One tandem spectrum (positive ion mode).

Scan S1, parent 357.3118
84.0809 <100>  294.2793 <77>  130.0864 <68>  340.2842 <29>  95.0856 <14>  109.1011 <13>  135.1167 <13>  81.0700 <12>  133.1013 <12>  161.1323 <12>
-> Ion C20H41N2O3+, likely [M+H]+ of C20H40N2O3; structure open. Confidence 0.73. Retention 4.8 min.
Peak formulas, by exact mass: m/z 81.0700 C6H9+; m/z 84.0809 C5H10N+; m/z 95.0856 C7H11+; m/z 109.1011 C8H13+; m/z 130.0864 C6H12NO2+; m/z 133.1013 C10H13+; m/z 135.1167 C10H15+; m/z 161.1323 C12H17+; m/z 294.2793 C19H36NO+ (CH5NO2 lost); m/z 340.2842 C20H38NO3+ (NH3 lost)
Possible structures for C20H40N2O3 [M+H]+ (probability): N6-myristoyl lysine, CCCCCCCCCCCCCC(=O)NCCCCC(N)C(=O)O: 10%; not listed: 90%

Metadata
Source given for the study: environmental samples
Mass spectrometer: Q Exactive
Method: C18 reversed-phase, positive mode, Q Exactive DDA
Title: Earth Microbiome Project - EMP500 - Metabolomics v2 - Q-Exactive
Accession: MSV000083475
